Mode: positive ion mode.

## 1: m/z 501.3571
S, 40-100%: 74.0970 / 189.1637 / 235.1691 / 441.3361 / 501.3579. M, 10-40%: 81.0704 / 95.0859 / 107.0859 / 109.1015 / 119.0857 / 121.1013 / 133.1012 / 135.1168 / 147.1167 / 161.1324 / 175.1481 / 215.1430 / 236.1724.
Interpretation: C31H49O5+; most likely C31H48O5 as [M+H]+. No structure assigned. Class: Prenol lipids. RT 9.3 min.
Candidates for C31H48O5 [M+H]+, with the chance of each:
COC(=O)C1(C)CCC2(C)CCC3(C)C(=CC(=O)C4C5(C)CC(O)C(O)C(C)(C)C5CCC43C)C2C1 (0.11)
COC(=O)C12CCC(C)(C)CC1C1=C(O)C(=O)C3C4(C)CCC(O)C(C)(C)C4CCC3(C)C1(C)CC2 (0.11)
something else (0.78)
Assigned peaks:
81.0704 C6H9+
95.0859 C7H11+
107.0859 C8H11+
109.1015 C8H13+
119.0857 C9H11+
161.1324 C12H17+
175.1481 C13H19+
189.1637 C14H21+
215.1430 C15H19O+
235.1691 C15H23O2+
441.3361 C29H45O3+ (loss of C2H4O2)
501.3579 precursor

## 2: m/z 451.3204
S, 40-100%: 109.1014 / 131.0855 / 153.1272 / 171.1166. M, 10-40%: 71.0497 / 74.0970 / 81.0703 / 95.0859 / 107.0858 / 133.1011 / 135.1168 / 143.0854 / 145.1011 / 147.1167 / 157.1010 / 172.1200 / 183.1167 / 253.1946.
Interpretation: The ion is C30H43O3+. Class: Prenol lipids. RT 9.3 min.
Assigned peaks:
71.0497 C4H7O+
81.0703 C6H9+
95.0859 C7H11+
107.0858 C8H11+
109.1014 C8H13+
143.0854 C11H11+
153.1272 C10H17O+
157.1010 C12H13+
183.1167 C14H15+
253.1946 C19H25+

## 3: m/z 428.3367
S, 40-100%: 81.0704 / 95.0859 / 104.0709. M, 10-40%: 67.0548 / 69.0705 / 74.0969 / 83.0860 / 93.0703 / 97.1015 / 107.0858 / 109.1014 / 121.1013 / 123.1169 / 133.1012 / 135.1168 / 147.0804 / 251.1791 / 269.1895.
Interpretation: C24H46NO5+; most likely C24H45NO5 as [M+H]+. No structure assigned. RT 9.3 min.
Assigned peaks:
67.0548 C5H7+
69.0705 C5H9+
74.0969 C4H12N+
81.0704 C6H9+
83.0860 C6H11+
93.0703 C7H9+
95.0859 C7H11+
97.1015 C7H13+
104.0709 C4H10NO2+
107.0858 C8H11+
109.1014 C8H13+
123.1169 C9H15+
147.0804 C10H11O+

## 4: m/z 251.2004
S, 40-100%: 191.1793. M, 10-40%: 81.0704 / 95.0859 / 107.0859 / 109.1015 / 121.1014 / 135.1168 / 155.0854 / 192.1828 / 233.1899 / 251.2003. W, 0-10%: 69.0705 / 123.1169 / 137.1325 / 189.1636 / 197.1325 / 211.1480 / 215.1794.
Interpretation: C16H27O2+; most likely C16H26O2 as [M+H]+. No structure assigned. RT 9.3 min.
Candidates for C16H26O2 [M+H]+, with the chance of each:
Sclareolide, CC1(C)CCCC2(C)C1CCC1(C)OC(=O)CC12 (0.38)
CC1CCC2C(C)(C)CCCC23CC(=O)OC13C (0.04)
CC1CC2C(C)(C)CCCC2(C)C2CC(=O)OC12 (0.04)
CC1CCCC2(C)C1CCC(C)C21CCC(=O)O1 (0.03)
something else (0.51)
Assigned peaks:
69.0705 C5H9+
81.0704 C6H9+
95.0859 C7H11+
107.0859 C8H11+
109.1015 C8H13+
123.1169 C9H15+
137.1325 C10H17+
189.1636 C14H21+ (loss of C2H6O2)
191.1793 C14H23+ (loss of C2H4O2)
215.1794 C16H23+ (loss of 2 H2O)
233.1899 C16H25O+ (loss of H2O)
251.2003 precursor

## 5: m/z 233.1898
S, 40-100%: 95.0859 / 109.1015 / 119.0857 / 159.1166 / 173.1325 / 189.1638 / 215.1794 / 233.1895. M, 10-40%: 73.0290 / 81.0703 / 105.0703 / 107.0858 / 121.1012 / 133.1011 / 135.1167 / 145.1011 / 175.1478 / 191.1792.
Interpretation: The ion is C16H25O+. RT 9.3 min.
Assigned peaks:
81.0703 C6H9+
95.0859 C7H11+
105.0703 C8H9+
107.0858 C8H11+
109.1015 C8H13+
119.0857 C9H11+
175.1478 C13H19+ (loss of C3H6O)
189.1638 C14H21+ (loss of C2H4O)
191.1792 C14H23+ (loss of C2H2O)
215.1794 C16H23+ (loss of H2O)
233.1895 precursor

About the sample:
Source given for the study: environmental samples
Mass spectrometer: Q Exactive HF
Preparation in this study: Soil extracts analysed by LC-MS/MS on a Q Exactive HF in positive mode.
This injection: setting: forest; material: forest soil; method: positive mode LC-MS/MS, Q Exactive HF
Data set: Tuebingen Forest Soil Meta-Metabolome
MassIVE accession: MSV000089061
